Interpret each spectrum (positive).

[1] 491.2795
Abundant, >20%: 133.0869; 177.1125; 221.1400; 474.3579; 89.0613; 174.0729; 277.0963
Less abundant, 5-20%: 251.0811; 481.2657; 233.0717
Unassigned. Eluted at 3.1 min.

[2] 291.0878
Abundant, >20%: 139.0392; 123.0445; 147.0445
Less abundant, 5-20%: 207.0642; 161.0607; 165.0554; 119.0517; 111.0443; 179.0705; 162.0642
Neutral formula C15H14O6 ([M+H]+); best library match epicatechin, SMILES Oc1cc(O)c2c(c1)OC(c1ccc(O)c(O)c1)C(O)C2. Ambiguous: 3`,4,4`,5,7-Pentahydroxyflavan (Oc1cc(O)c2c(c1)OC(c1ccc(O)c(O)c1)CC2O) fits too. Eluted at 0.7 min.
Peak formulas, by exact mass: 111.0443: C6H7O2+; 123.0445: C7H7O2+; 139.0392: C7H7O3+; 147.0445: C9H7O2+; 161.0607: C10H9O2+; 165.0554: C9H9O3+; 179.0705: C10H11O3+

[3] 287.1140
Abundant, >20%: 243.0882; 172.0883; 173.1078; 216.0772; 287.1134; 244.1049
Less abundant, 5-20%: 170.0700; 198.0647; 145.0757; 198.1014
Likely formula C14H14N4O3 ([M+H]+, ion C14H15N4O3+). Eluted at 0.9 min.
Chance of each structure for C14H14N4O3 [M+H]+: 10-(2-hydroxyethyl)-7,8-dimethylbenzo[g]pteridine-2,4-dione, Cc1cc2nc3c(=O)[nH]c(=O)nc-3n(CCO)c2cc1C: 0.56; other: 0.44
Peak formulas, by exact mass: 145.0757: C9H9N2+; 172.0883: C12H12O+•; 173.1078: C11H13N2+; 216.0772: C11H10N3O2+; 243.0882: C12H11N4O2+; 287.1134: precursor

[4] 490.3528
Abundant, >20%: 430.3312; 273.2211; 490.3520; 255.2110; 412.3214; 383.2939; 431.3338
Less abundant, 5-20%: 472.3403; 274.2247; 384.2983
Likely formula C29H47NO5 ([M+H]+, ion C29H48NO5+). Class: Steroids and steroid derivatives. Eluted at 4.4 min.
Chance of each structure for C29H47NO5 [M+H]+: CC(=O)OC1CC(CO)CNC12OC1CC3C4CCC5CC(O)CCC5(C)C4CCC3(C)C1C2C (in silico): 0.15; CC(=O)OC1CCC2(C)C(CCC3C2CCC2(C)C3CC3OC4(NCC(CO)CC4O)C(C)C32)C1 (in silico): 0.03; other: 0.82
Peak formulas, by exact mass: 255.2110: C19H27+; 273.2211: C19H29O+; 383.2939: C26H39O2+; 412.3214: C27H42NO2+; 430.3312: C27H44NO3+; 472.3403: C29H46NO4+; 490.3520: precursor

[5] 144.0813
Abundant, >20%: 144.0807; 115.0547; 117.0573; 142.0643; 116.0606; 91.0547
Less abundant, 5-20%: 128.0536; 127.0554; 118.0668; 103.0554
Composition C10H10N+; not identified further. Class: Indoles and derivatives. Eluted at 0.6 min.
Peak formulas, by exact mass: 91.0547: C7H7+; 115.0547: C9H7+; 117.0573: C8H7N+•; 144.0807: precursor

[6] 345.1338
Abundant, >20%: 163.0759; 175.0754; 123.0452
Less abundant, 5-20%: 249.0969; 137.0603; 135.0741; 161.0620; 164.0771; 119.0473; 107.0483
Composition C19H21O6+; not identified further. Eluted at 2.5 min.
Peak formulas, by exact mass: 107.0483: C7H7O+; 123.0452: C7H7O2+; 137.0603: C8H9O2+; 163.0759: C10H11O2+; 175.0754: C11H11O2+

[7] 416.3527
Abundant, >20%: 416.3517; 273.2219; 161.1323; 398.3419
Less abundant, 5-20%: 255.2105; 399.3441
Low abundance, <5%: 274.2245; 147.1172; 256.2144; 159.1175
Level 3: C27H45NO2 | [M+H]+ | Tomatidine or isomer | C12CC3C4CCC5CC(O)CCC5(C)C4CCC3(C)C1C(C)C1(CCC(C)CN1)O2. Eluted at 4.4 min.
Peak formulas, by exact mass: 147.1172: C11H15+; 159.1175: C12H15+; 161.1323: C12H17+; 255.2105: C19H27+; 273.2219: C19H29O+; 398.3419: C27H44NO+; 416.3517: precursor

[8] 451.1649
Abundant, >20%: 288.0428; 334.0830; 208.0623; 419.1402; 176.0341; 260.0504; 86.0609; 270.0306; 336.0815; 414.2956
Likely formula C22H27ClN2O6 ([M+H]+, ion C22H28ClN2O6+). Eluted at 5.0 min.
Chance of each structure for C22H27ClN2O6 [M+H]+: N-acetylamlodipine, CCOC(=O)C1=C(COCCNC(C)=O)NC(C)=C(C(=O)OC)C1c1ccccc1Cl: 0.51; other: 0.49
Peak formulas, by exact mass: 86.0609: C4H8NO+; 176.0341: C9H6NO3+; 208.0623: C13H8N2O+•; 270.0306: C12H11ClO5+•; 288.0428: C15H11ClNO3+; 334.0830: C17H17ClNO4+

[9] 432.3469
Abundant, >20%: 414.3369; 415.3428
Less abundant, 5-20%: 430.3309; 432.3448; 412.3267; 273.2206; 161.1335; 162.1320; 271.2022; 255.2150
Likely formula C27H45NO3 ([M+H]+, ion C27H46NO3+). Eluted at 4.0 min.
Chance of each structure for C27H45NO3 [M+H]+: CC1CNC2C(C)C3C(CC4C5CCC6CC(O)CCC6(C)C5CCC43C)OC2(O)C1: 0.11; CC1CNC2(CC1O)OC1CC3C4CCC5CC(O)CCC5(C)C4CCC3(C)C1C2C: 0.06; Peimine, CC1CCC2N(C1)CC1C3CC4C(CC(O)C5CC(O)CCC54C)C3CCC1C2(C)O: 0.04; other: 0.79
Peak formulas, by exact mass: 161.1335: C12H17+; 273.2206: C19H29O+; 414.3369: C27H44NO2+; 432.3448: precursor

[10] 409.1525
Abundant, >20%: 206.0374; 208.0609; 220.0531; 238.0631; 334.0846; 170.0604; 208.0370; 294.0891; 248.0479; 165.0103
[M+H]+ of C20H25ClN2O5: amlodipine, CCOC(=O)C1=C(COCCN)NC(C)=C(C(=O)OC)C1c1ccccc1Cl. Eluted at 3.6 min.
Chance of each structure for C20H25ClN2O5 [M+H]+: amlodipine, CCOC(=O)C1=C(COCCN)NC(C)=C(C(=O)OC)C1c1ccccc1Cl: 0.97; other: 0.03
Peak formulas, by exact mass: 165.0103: C9H6ClO+; 170.0604: C11H8NO+; 206.0374: C11H9ClNO+; 208.0370: C7H11ClNO4+; 208.0609: C10H10NO4+; 220.0531: C12H11ClNO+; 238.0631: C12H13ClNO2+; 248.0479: C13H11ClNO2+; 294.0891: C15H17ClNO3+; 334.0846: C17H17ClNO4+ from *C1=C(C(=O)OCC)C(c2ccccc2Cl)C(C(=O)OC)=C(C)N1

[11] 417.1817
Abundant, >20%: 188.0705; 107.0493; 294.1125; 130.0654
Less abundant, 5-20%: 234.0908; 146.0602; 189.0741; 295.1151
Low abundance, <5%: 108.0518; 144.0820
Likely formula C25H24N2O4 ([M+H]+, ion C25H25N2O4+). Eluted at 2.4 min.
Peak formulas, by exact mass: 107.0493: C7H7O+; 130.0654: C9H8N+; 146.0602: C9H8NO+; 188.0705: C11H10NO2+; 234.0908: C16H12NO+; 294.1125: C18H16NO3+

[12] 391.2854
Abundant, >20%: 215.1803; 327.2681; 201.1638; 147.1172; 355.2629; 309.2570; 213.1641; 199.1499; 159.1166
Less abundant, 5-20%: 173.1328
[M+H]+, C24H38O4, CC(CCC(=O)O)C1CCC2C3CCC4CC(O)CCC4(C)C3CC(=O)C12C, 12-Ketolithocholic acid [level 2]. Eluted at 5.0 min.
Peak formulas, by exact mass: 147.1172: C11H15+; 159.1166: C12H15+; 173.1328: C13H17+; 201.1638: C15H21+; 213.1641: C16H21+; 215.1803: C16H23+; 309.2570: C23H33+; 327.2681: C23H35O+; 355.2629: C24H35O2+

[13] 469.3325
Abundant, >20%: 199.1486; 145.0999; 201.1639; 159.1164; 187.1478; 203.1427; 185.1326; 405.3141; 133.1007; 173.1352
Composition C30H45O4+; not identified further. Eluted at 4.1 min.
Peak formulas, by exact mass: 133.1007: C10H13+; 159.1164: C12H15+; 185.1326: C14H17+; 187.1478: C14H19+; 199.1486: C15H19+; 201.1639: C15H21+; 203.1427: C14H19O+; 405.3141: C29H41O+

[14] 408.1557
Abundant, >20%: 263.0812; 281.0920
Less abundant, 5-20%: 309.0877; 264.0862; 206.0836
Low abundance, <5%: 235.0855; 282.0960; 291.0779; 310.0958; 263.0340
Likely formula C22H21N3O5 ([M+H]+, ion C22H22N3O5+). Eluted at 4.5 min.
Chance of each structure for C22H21N3O5 [M+H]+: CC(C)C(NC(=O)c1cc2c([nH]c3ccccc32)c(-c2ccc(CO)o2)n1)C(=O)O (in silico): 0.23; other: 0.77
Peak formulas, by exact mass: 263.0812: C16H11N2O2+; 281.0920: C16H13N2O3+; 291.0779: C17H11N2O3+; 309.0877: C17H13N2O4+

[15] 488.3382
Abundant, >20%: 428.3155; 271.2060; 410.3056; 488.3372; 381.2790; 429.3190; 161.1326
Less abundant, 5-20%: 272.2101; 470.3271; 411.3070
Likely formula C29H45NO5 ([M+H]+, ion C29H46NO5+). Eluted at 4.2 min.
Peak formulas, by exact mass: 161.1326: C12H17+; 271.2060: C19H27O+; 381.2790: C26H37O2+; 410.3056: C27H40NO2+; 428.3155: C27H42NO3+; 470.3271: C29H44NO4+; 488.3372: precursor

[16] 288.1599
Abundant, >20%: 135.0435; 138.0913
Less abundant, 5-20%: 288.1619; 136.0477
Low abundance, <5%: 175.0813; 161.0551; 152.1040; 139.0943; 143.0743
Neutral formula C17H21NO3 ([M+H]+); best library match Piperanine, SMILES O=C(C=CCCc1ccc2c(c1)OCO2)N1CCCCC1. Eluted at 5.1 min.
Peak formulas, by exact mass: 135.0435: C8H7O2+ methylenedioxybenzyl or methoxybenzoyl; 138.0913: C8H12NO+ from *C=CC(=O)N1CCCCC1; 288.1619: precursor

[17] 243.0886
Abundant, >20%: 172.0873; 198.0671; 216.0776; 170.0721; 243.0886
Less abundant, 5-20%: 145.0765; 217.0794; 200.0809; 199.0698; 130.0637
lumichrome, C12H10N4O2, [M+H]+, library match (level 2). SMILES [nH]1c(=O)[nH]c(=O)c2nc3cc(C)c(C)cc3nc12. Eluted at 1.8 min.
Peak formulas, by exact mass: 145.0765: C9H9N2+; 170.0721: C10H8N3+; 172.0873: C10H10N3+; 198.0671: C11H8N3O+; 216.0776: C11H10N3O2+; 243.0886: precursor

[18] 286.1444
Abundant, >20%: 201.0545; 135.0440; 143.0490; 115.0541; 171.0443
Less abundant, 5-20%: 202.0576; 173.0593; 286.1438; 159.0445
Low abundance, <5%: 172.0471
Neutral formula C17H19NO3 ([M+H]+); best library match Piperine, SMILES C1CCCN(C(=O)C=CC=Cc2ccc3c(c2)OCO3)C1. Eluted at 5.2 min.
Peak formulas, by exact mass: 115.0541: C9H7+; 135.0440: C8H7O2+; 143.0490: C10H7O+; 159.0445: C10H7O2+; 171.0443: C11H7O2+; 173.0593: C11H9O2+ from *C=CC=Cc1ccc2c(c1)OCO2; 201.0545: C12H9O3+ from *C(=O)C=CC=Cc1ccc2c(c1)OCO2; 286.1438: precursor

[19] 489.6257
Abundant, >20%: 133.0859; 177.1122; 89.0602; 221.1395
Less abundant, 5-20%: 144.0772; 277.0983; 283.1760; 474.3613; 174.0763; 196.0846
Unassigned. Eluted at 3.1 min.

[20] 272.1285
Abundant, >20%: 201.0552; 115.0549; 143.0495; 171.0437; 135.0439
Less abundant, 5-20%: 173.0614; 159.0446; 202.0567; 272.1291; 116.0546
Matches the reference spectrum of Piperyline. Formula C16H17NO3, ion [M+H]+, structure O1COc2cc(C=CC=CC(=O)N3CCCC3)ccc21. Eluted at 4.5 min.
Peak formulas, by exact mass: 115.0549: C9H7+; 135.0439: C8H7O2+; 143.0495: C10H7O+; 159.0446: C10H7O2+; 171.0437: C11H7O2+; 201.0552: C12H9O3+ from *C(=O)C=CC=Cc1ccc2c(c1)OCO2; 272.1291: precursor

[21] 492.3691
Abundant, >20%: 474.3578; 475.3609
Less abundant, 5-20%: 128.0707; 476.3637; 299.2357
Likely formula C29H49NO5 ([M+H]+, ion C29H50NO5+). Eluted at 2.6 min.
Peak formulas, by exact mass: 128.0707: C6H10NO2+; 299.2357: C21H31O+; 474.3578: C29H48NO4+

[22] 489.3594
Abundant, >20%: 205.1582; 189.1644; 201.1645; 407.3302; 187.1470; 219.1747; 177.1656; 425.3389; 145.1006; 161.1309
[M+H]+ of C30H48O5: euscaphic acid, CC1CCC2(C(=O)O)CCC3(C)C(=CCC4C5(C)CC(O)C(O)C(C)(C)C5CCC43C)C2C1(C)O, or an isomer much like it. Class: Prenol lipids. Eluted at 5.1 min.
Chance of each structure for C30H48O5 [M+H]+: euscaphic acid, CC1CCC2(C(=O)O)CCC3(C)C(=CCC4C5(C)CC(O)C(O)C(C)(C)C5CCC43C)C2C1(C)O: 0.24; arjunic acid, CC1(C)CCC2(C(=O)O)CCC3(C)C(=CCC4C5(C)CC(O)C(O)C(C)(C)C5CCC43C)C2C1O: 0.07; CC(C(=O)O)C1(O)CCC2C3=CCC4C5(C)CC(O)C(O)C(C)(C)C5CCC4(C)C3(C)CCC21C: 0.04; CC1(C)CCC2(C(=O)O)CCC3(C)C(=CCC4C5(C)CC(O)C(O)C(C)(C)C5CCC43C)C2(O)C1: 0.04; other: 0.61
Peak formulas, by exact mass: 145.1006: C11H13+; 189.1644: C14H21+; 201.1645: C15H21+; 205.1582: C14H21O+; 219.1747: C15H23O+; 407.3302: C29H43O+

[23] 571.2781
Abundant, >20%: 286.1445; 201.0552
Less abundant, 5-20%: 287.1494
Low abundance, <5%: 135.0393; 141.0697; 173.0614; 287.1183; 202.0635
Composition C34H39N2O6+; not identified further. Eluted at 5.3 min.
Peak formulas, by exact mass: 135.0393: C3H7N2O4+; 141.0697: C11H9+; 201.0552: C12H9O3+; 286.1445: C17H20NO3+; 287.1183: C19H15N2O+

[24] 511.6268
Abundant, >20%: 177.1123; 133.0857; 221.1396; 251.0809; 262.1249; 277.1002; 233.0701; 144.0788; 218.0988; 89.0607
No annotation. Eluted at 3.1 min.

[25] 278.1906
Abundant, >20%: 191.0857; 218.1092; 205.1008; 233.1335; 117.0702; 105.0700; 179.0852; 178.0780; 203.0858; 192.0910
Composition C20H24N+; not identified further. Eluted at 3.8 min.
Peak formulas, by exact mass: 105.0700: C8H9+; 117.0702: C9H9+; 178.0780: C14H10+•; 179.0852: C14H11+; 191.0857: C15H11+; 205.1008: C16H13+; 218.1092: C17H14+•; 233.1335: C18H17+

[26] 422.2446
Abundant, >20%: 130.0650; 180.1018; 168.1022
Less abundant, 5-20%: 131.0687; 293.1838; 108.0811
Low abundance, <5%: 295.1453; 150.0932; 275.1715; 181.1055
Likely formula C25H31N3O3 ([M+H]+, ion C25H32N3O3+). Eluted at 4.5 min.
Peak formulas, by exact mass: 108.0811: C7H10N+; 130.0650: C9H8N+; 168.1022: C9H14NO2+; 180.1018: C10H14NO2+; 295.1453: C18H19N2O2+

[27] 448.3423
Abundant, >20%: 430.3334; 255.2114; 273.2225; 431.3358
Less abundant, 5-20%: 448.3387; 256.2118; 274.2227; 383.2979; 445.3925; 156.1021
Composition C27H46NO4+; not identified further. Eluted at 3.7 min.
Peak formulas, by exact mass: 156.1021: C8H14NO2+; 255.2114: C19H27+; 273.2225: C19H29O+; 430.3334: C27H44NO3+; 448.3387: precursor

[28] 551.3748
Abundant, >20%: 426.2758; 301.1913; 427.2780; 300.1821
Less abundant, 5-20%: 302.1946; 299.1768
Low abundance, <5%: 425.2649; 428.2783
No annotation. Eluted at 3.8 min.

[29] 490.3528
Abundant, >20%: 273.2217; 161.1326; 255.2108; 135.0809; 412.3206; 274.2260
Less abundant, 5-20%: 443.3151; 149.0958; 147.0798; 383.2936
Likely formula C29H47NO5 ([M+H]+, ion C29H48NO5+). Class: Steroids and steroid derivatives. Eluted at 3.5 min.
Chance of each structure for C29H47NO5 [M+H]+: CC(=O)OC1CC(CO)CNC12OC1CC3C4CCC5CC(O)CCC5(C)C4CCC3(C)C1C2C (in silico): 0.10; other: 0.90
Peak formulas, by exact mass: 135.0809: C9H11O+; 147.0798: C10H11O+; 149.0958: C10H13O+; 161.1326: C12H17+; 255.2108: C19H27+; 273.2217: C19H29O+; 383.2936: C26H39O2+; 412.3206: C27H42NO2+; 443.3151: C28H43O4+

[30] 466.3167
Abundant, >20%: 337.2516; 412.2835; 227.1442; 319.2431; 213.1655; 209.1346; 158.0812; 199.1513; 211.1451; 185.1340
Tentative: glycocholic acid (C26H43NO6, [M+H]+), C(=O)(O)CNC(=O)CCC(C)C1CCC2C3C(O)CC4CC(O)CCC4(C)C3CC(O)C12C, or a close isomer. Eluted at 4.0 min.
Peak formulas, by exact mass: 158.0812: C7H12NO3+; 227.1442: C16H19O+; 319.2431: C24H31+; 337.2516: C24H33O+; 412.2835: C26H38NO3+

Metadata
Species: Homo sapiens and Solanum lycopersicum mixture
Instrument: maXis
Sample metadata: material: mixture of human serum (NIST SRM 1950), human fecal extracts and tomato seedling extract; serum percent: 0; extract: 70/30 methanol/water, SPE Oasis HLB
Project: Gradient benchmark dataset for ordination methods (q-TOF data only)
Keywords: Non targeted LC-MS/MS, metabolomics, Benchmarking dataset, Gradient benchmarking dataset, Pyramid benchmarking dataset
